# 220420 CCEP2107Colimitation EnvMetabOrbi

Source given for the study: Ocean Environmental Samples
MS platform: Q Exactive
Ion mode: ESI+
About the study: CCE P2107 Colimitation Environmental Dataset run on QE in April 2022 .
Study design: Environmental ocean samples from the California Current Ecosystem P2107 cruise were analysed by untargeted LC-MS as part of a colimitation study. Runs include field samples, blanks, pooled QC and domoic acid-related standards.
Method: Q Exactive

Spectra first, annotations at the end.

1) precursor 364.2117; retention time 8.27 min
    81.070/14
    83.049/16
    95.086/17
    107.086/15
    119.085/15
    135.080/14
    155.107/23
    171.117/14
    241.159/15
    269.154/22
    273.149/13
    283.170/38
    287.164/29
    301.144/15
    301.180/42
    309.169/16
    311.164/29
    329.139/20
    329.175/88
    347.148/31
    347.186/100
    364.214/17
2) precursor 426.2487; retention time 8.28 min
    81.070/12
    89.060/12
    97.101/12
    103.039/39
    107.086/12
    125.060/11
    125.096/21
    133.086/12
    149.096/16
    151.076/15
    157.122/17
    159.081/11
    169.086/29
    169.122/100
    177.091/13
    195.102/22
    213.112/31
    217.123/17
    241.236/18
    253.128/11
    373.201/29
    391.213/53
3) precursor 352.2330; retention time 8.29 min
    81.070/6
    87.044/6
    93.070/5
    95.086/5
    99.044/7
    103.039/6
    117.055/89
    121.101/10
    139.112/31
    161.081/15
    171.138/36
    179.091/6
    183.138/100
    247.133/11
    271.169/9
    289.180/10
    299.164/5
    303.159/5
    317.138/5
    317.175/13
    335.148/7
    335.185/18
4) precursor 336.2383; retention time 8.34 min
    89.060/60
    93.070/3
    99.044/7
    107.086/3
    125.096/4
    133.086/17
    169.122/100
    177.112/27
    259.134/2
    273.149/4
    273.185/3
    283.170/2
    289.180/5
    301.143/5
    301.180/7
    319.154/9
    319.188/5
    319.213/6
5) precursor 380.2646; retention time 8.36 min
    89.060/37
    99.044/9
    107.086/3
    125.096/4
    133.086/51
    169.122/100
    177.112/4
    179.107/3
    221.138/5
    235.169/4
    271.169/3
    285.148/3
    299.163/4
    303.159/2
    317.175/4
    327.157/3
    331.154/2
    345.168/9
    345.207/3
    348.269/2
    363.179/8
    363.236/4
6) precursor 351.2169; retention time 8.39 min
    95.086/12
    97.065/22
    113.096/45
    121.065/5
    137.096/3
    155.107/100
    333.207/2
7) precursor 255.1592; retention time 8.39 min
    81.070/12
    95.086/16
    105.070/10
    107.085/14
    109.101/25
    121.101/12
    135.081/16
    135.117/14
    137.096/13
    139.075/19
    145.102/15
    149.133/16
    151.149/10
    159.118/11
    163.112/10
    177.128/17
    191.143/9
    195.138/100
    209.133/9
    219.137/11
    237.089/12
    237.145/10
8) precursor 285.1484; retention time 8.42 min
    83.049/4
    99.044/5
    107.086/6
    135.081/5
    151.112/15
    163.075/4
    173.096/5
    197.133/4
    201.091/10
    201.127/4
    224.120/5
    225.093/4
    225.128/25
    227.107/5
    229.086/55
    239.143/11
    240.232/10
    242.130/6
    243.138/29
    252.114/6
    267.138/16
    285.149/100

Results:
1 (364.2117): Ion C20H30NO5+, likely [M+NH4]+ of C20H26O5; structure open.
Peak assignments: 81.070 C6H9+; 83.049 C5H7O+; 95.086 C7H11+; 107.086 C8H11+; 119.085 C9H11+; 135.080 C9H11O+; 155.107 C9H15O2+; 171.117 C13H15+; 241.159 C17H21O+; 269.154 C18H21O2+; 273.149 C17H21O3+; 283.170 C19H23O2+; 287.164 C18H23O3+; 301.144 C18H21O4+; 301.180 C19H25O3+; 311.164 C20H23O3+; 329.175 C20H25O4+; 347.186 C20H27O5+; 364.214 C20H30NO5+ precursor
2 (426.2487): Ion C22H36NO7+, likely [M+NH4]+ of C22H32O7; structure open. (p = 0.95).
Peak assignments: 81.070 C6H9+; 89.060 C4H9O2+; 97.101 C7H13+; 103.039 C4H7O3+; 107.086 C8H11+; 125.060 C7H9O2+; 125.096 C8H13O+; 133.086 C6H13O3+; 149.096 C10H13O+; 151.076 C9H11O2+; 157.122 C9H17O2+; 159.081 C11H11O+; 169.086 C9H13O3+; 169.122 C10H17O2+; 177.091 C11H13O2+; 195.102 C11H15O3+; 213.112 C11H17O4+; 217.123 C14H17O2+; 253.128 C10H21O7+; 373.201 C22H29O5+
3 (352.2330): Ion C16H34NO7+, likely [M+NH4]+ of C16H30O7; structure open. (p = 0.98).
Peak assignments: 81.070 C6H9+; 87.044 C4H7O2+; 93.070 C7H9+; 95.086 C7H11+; 99.044 C5H7O2+; 103.039 C4H7O3+; 117.055 C5H9O3+; 121.101 C9H13+; 139.112 C9H15O+; 161.081 C7H13O4+; 171.138 C10H19O2+; 179.091 C7H15O5+; 183.138 C11H19O2+
4 (336.2383): Ion formula C16H34NO6+; adduct and structure open. (p = 0.98).
Peak assignments: 89.060 C4H9O2+; 99.044 C5H7O2+; 133.086 C6H13O3+; 169.122 C10H17O2+; 177.112 C8H17O4+
5 (380.2646): Ion C18H38NO7+, likely [M+NH4]+ of C18H34O7; structure open. (p = 0.99).
Peak assignments: 89.060 C4H9O2+; 99.044 C5H7O2+; 133.086 C6H13O3+; 169.122 C10H17O2+; 221.138 C10H21O5+
6 (351.2169): Ion formula C20H31O5+; adduct and structure open. (p = 0.99).
Peak assignments: 95.086 C7H11+; 97.065 C6H9O+; 113.096 C7H13O+; 121.065 C8H9O+; 155.107 C9H15O2+
7 (255.1592): Ion formula C14H23O4+; adduct and structure open.
Peak assignments: 81.070 C6H9+; 95.086 C7H11+; 105.070 C8H9+; 107.085 C8H11+; 109.101 C8H13+; 121.101 C9H13+; 135.081 C9H11O+; 135.117 C10H15+; 137.096 C9H13O+; 139.075 C8H11O2+; 145.102 C11H13+; 149.133 C11H17+; 151.149 C11H19+; 159.118 C12H15+; 163.112 C11H15O+; 177.128 C12H17O+; 191.143 C13H19O+; 195.138 C12H19O2+
8 (285.1484): Ion formula C18H21O3+; adduct and structure open. (p = 1.00).
Peak assignments: 83.049 C5H7O+; 99.044 C5H7O2+; 107.086 C8H11+; 135.081 C9H11O+; 151.112 C10H15O+; 163.075 C10H11O2+; 173.096 C12H13O+; 197.133 C15H17+; 201.091 C13H13O2+; 201.127 C14H17O+; 225.128 C16H17O+; 227.107 C15H15O2+; 229.086 C14H13O3+; 239.143 C17H19O+; 242.130 C16H18O2+•; 243.138 C16H19O2+; 252.114 C17H16O2+•; 267.138 C18H19O2+; 285.149 C18H21O3+ precursor
